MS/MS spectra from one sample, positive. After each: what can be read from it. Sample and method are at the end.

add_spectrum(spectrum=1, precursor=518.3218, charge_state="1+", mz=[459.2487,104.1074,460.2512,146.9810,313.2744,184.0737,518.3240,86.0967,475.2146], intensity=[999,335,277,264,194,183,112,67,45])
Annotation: C24H50NO7P, [M+Na]+: LPC 16:0 or an isomer (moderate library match). Retention 7.1 min.
Peak formulas, by exact mass: 518.3240 precursor | 459.2487 C21H41NaO7P+ | 313.2744 C19H37O3+ | 146.9810 C2H5NaO4P+ | 104.1074 C5H14NO+ | 86.0967 C5H12N+

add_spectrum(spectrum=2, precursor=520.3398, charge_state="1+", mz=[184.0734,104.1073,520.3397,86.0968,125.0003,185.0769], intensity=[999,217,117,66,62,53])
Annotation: [M+H]+ of LPC 18:2, C26H50NO7P (rule-based lipid annotation). Retention 6.9 min.
Peak formulas, by exact mass: 520.3397 precursor | 184.0734 C5H15NO4P+ | 125.0003 C2H6O4P+ | 104.1073 C5H14NO+ | 86.0968 C5H12N+

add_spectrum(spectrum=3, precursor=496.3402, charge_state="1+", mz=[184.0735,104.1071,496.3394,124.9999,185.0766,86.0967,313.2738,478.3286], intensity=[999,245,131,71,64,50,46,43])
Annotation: [M+H]+ of LPC 16:0, C24H50NO7P (rule-based lipid annotation). Retention 7.1 min.
Peak formulas, by exact mass: 496.3394 precursor | 478.3286 C24H49NO6P+ | 313.2738 C19H37O3+ | 184.0735 C5H15NO4P+ | 124.9999 C2H6O4P+ | 104.1071 C5H14NO+ | 86.0967 C5H12N+

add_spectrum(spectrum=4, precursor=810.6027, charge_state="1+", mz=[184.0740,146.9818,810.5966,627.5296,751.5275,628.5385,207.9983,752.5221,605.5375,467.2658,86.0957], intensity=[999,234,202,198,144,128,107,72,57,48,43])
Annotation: Ion formula C44H86NNaO8P+; adduct and structure open. Class: Glycerophospholipids. Retention 8.9 min.
Peak formulas, by exact mass: 810.5966 precursor | 752.5221 C40H76NNaO8P+ | 751.5275 C41H77NaO8P+ | 207.9983 C3H8NNaO6P+ | 146.9818 C2H5NaO4P+ | 86.0957 C5H12N+

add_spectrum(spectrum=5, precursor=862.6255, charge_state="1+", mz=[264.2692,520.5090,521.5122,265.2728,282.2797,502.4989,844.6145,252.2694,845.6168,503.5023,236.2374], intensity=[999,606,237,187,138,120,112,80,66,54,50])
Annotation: Lipid Hex2Cer 18:1;O2/16:0 (C46H87NO13, [M+H]+), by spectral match. Retention 10.1 min.
Peak formulas, by exact mass: 844.6145 C46H86NO12+ | 520.5090 C34H66NO2+ | 502.4989 C34H64NO+ | 282.2797 C18H36NO+ | 264.2692 C18H34N+ | 252.2694 C17H34N+

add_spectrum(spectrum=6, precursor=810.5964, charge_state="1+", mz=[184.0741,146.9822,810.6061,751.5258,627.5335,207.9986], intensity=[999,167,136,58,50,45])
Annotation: Ion formula C44H86NNaO8P+; adduct and structure open. Retention 9.4 min.
Peak formulas, by exact mass: 810.6061 precursor | 751.5258 C41H77NaO8P+ | 207.9986 C3H8NNaO6P+ | 146.9822 C2H5NaO4P+

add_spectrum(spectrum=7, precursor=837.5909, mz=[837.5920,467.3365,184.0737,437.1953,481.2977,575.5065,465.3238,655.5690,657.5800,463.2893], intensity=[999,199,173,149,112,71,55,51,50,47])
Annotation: No annotation. Retention 9.1 min.

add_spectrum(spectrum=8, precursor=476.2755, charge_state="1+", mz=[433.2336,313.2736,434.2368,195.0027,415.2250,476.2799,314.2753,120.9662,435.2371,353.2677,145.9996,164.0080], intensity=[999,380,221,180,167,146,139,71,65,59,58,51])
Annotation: C21H44NO7P, seen as [M+Na]+: LPE 16:0. Retention 7.1 min.
Peak formulas, by exact mass: 476.2799 precursor | 433.2336 C19H39NaO7P+ | 353.2677 C19H38NaO4+ | 313.2736 C19H37O3+ | 195.0027 C3H9NaO6P+ | 164.0080 C2H8NNaO4P+ | 145.9996 C4H5NO3P+

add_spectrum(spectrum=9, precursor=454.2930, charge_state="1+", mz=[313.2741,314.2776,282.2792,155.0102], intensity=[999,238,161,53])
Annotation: lysophosphatidylethanolamine; LPE 16:0; C21H44NO7P; [M+H]+. Retention 7.0 min.
Peak formulas, by exact mass: 313.2741 C19H37O3+ | 282.2792 C18H36NO+ | 155.0102 C3H8O5P+

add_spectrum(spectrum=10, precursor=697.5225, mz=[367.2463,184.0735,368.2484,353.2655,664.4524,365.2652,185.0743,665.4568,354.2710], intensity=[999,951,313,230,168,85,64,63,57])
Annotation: No confident match or formula. Retention 8.4 min.

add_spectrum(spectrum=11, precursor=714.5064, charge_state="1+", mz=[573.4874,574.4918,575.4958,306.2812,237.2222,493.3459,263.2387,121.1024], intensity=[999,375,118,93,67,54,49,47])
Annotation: Fragments are those of a phosphatidylethanolamine. Mass fits PE 34:3, C39H72NO8P, as [M+H]+. Only the total of carbons and double bonds is known. Retention 10.5 min.
Peak formulas, by exact mass: 573.4874 C37H65O4+ | 493.3459 C29H50O4P+ | 237.2222 C16H29O+

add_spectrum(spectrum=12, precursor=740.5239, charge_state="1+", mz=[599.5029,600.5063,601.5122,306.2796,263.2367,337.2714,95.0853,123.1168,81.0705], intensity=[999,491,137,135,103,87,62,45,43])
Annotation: Level 3: PE 36:4 | C41H74NO8P | [M+H]+. Only the total of carbons and double bonds is known. Retention 10.7 min.
Peak formulas, by exact mass: 599.5029 C39H67O4+ | 306.2796 C20H36NO+ | 263.2367 C18H31O+ | 123.1168 C9H15+ | 95.0853 C7H11+ | 81.0705 C6H9+

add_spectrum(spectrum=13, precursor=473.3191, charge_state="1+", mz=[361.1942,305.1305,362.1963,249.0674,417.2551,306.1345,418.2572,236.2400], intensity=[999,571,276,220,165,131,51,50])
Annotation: Ion C29H46O3P+, likely [M+H]+ of C29H45O3P; structure open. Retention 9.9 min.
Structure candidates for C29H45O3P [M+H]+, most likely first: CC(C)(C)c1ccc(OP(C)(=O)Oc2ccc(C(C)(C)C)cc2C(C)(C)C)c(C(C)(C)C)c1: 0.25 | bis(2,4-ditert-butylphenyl) methyl phosphite, COP(Oc1ccc(C(C)(C)C)cc1C(C)(C)C)Oc1ccc(C(C)(C)C)cc1C(C)(C)C: 0.14 | Cc1cc(C(C)(C)C)c(OP(O)Oc2ccc(C(C)(C)C)cc2C(C)(C)C)c(C(C)(C)C)c1: 0.11 | none of these: 0.50
Peak formulas, by exact mass: 417.2551 C25H38O3P+ | 361.1942 C21H30O3P+ | 305.1305 C17H22O3P+ | 249.0674 C13H14O3P+

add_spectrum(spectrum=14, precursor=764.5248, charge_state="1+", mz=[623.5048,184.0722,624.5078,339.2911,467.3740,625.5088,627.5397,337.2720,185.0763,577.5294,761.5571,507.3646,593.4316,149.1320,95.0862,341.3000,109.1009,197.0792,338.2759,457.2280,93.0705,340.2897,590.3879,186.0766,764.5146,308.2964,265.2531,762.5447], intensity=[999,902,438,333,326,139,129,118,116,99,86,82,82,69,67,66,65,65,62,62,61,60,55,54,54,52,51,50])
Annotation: Ion formula C43H75NO8P+; adduct and structure open. Retention 10.6 min.
Peak formulas, by exact mass: 764.5146 precursor | 623.5048 C41H67O4+ | 593.4316 C35H62O5P+ | 467.3740 C28H51O5+ | 265.2531 C18H33O+ | 184.0722 C9H12O4+• | 149.1320 C11H17+ | 109.1009 C8H13+ | 95.0862 C7H11+ | 93.0705 C7H9+

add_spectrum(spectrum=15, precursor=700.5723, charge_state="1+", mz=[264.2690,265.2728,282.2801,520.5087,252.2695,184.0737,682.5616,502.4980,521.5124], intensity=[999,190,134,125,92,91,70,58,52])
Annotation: Head-group and chain ions give hexosylceramide: HexCer 18:1;O2/16:0, C40H77NO8, [M+H]+. Retention 10.4 min.
Peak formulas, by exact mass: 682.5616 C40H76NO7+ | 520.5087 C34H66NO2+ | 502.4980 C34H64NO+ | 282.2801 C18H36NO+ | 264.2690 C18H34N+ | 252.2695 C17H34N+

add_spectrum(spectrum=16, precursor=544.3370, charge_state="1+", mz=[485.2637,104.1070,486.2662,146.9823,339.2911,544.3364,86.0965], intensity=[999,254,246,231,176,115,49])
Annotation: Ion C26H52NNaO7P+, likely [M+Na]+ of C26H52NO7P; structure open. Retention 7.3 min.
Peak formulas, by exact mass: 544.3364 precursor | 485.2637 C23H43NaO7P+ | 146.9823 C2H5NaO4P+ | 104.1070 C5H14NO+ | 86.0965 C5H12N+

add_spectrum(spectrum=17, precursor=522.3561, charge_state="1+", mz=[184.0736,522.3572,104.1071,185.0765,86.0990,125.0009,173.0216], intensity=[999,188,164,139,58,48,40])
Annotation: [M+H]+ of LPC 18:1, C26H52NO7P (rule-based lipid annotation). Retention 7.4 min.
Peak formulas, by exact mass: 522.3572 precursor | 184.0736 C5H15NO4P+ | 173.0216 C3H10O6P+ | 125.0009 C2H6O4P+ | 104.1071 C5H14NO+

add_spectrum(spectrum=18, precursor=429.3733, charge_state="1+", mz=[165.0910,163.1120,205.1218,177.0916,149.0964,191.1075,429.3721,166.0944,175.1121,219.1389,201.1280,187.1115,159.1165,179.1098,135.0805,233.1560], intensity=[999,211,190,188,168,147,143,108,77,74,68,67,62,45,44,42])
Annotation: Ion formula C29H49O2+; adduct and structure open. Retention 10.6 min.
Structure candidates for C29H48O2 [M+H]+, most likely first: Cc1c(C)c2c(c(C)c1O)CCC(C)(C=CCC(C)CCCC(C)CCCC(C)C)O2: 0.26 | none of these: 0.74
Peak formulas, by exact mass: 429.3721 precursor | 219.1389 C14H19O2+ | 205.1218 C13H17O2+ | 201.1280 C14H17O+ | 191.1075 C12H15O2+ | 187.1115 C13H15O+ | 177.0916 C11H13O2+ | 175.1121 C12H15O+ | 165.0910 C10H13O2+ | 163.1120 C11H15O+ | 159.1165 C12H15+ | 149.0964 C10H13O+ | 135.0805 C9H11O+

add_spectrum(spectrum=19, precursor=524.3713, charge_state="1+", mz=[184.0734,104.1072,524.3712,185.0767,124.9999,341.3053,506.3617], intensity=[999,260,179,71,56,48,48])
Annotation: [M+H]+ of LPC 18:0, C26H54NO7P (rule-based lipid annotation). Retention 7.7 min.
Peak formulas, by exact mass: 524.3712 precursor | 506.3617 C26H53NO6P+ | 341.3053 C21H41O3+ | 184.0734 C5H15NO4P+ | 124.9999 C2H6O4P+ | 104.1072 C5H14NO+

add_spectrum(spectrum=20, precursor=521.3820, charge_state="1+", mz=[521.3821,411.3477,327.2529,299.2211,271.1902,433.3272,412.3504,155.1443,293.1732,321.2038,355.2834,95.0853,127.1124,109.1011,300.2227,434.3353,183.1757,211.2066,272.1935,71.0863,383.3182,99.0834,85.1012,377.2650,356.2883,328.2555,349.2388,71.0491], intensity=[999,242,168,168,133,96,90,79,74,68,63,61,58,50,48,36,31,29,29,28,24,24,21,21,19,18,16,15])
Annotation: Ion C29H54NaO6+, likely [M+Na]+ of C29H54O6; structure open. Retention 10.9 min.
Peak formulas, by exact mass: 521.3821 precursor | 411.3477 C25H47O4+ | 355.2834 C19H40NaO4+ | 327.2529 C19H35O4+ | 321.2038 C17H30NaO4+ | 299.2211 C17H31O4+ | 293.1732 C15H26NaO4+ | 271.1902 C15H27O4+ | 211.2066 C14H27O+ | 127.1124 C8H15O+ | 109.1011 C8H13+ | 95.0853 C7H11+ | 85.1012 C6H13+ | 71.0863 C5H11+ | 71.0491 C4H7O+

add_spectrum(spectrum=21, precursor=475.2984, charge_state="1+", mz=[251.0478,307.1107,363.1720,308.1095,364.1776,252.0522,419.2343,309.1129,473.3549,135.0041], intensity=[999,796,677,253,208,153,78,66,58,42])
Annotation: Ion C28H44O4P+, likely [M+H]+ of C28H43O4P; structure open. Retention 8.5 min.
Structure candidates for C28H43O4P [M+H]+, most likely first: bis(2,4-ditert-butylphenyl) hydrogen phosphate, CC(C)(C)c1ccc(OP(=O)(O)Oc2ccc(C(C)(C)C)cc2C(C)(C)C)c(C(C)(C)C)c1: 0.30 | bis(2,6-ditert-butylphenyl) hydrogen phosphate, CC(C)(C)c1cccc(C(C)(C)C)c1OP(=O)(O)Oc1c(C(C)(C)C)cccc1C(C)(C)C: 0.07 | CC(C)(C)CC(C)(C)c1ccc(OP(=O)(O)Oc2ccc(C(C)(C)CC(C)(C)C)cc2)cc1: 0.04 | bis(3,5-ditert-butylphenyl) hydrogen phosphate, CC(C)(C)c1cc(OP(=O)(O)Oc2cc(C(C)(C)C)cc(C(C)(C)C)c2)cc(C(C)(C)C)c1: 0.03 | none of these: 0.56
Peak formulas, by exact mass: 419.2343 C24H36O4P+ | 363.1720 C20H28O4P+ | 307.1107 C16H20O4P+ | 251.0478 C12H12O4P+

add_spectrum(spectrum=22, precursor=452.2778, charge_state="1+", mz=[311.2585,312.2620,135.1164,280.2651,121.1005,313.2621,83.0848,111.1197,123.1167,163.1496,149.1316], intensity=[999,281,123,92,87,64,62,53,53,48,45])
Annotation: Level 3: LPE 16:1 | C21H42NO7P | [M+H]+. Double-bond position and branching are not determined. Retention 6.6 min.
Peak formulas, by exact mass: 311.2585 C19H35O3+ | 135.1164 C10H15+ | 123.1167 C9H15+ | 121.1005 C9H13+ | 83.0848 C6H11+

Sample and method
Source given for the study: food metagenome
Instrument: maXis
Method: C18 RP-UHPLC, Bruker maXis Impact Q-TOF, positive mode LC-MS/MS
Material: food and beverage
Extract: ethanol
Data set: Global Foodomics dataset 3500
Keywords: food
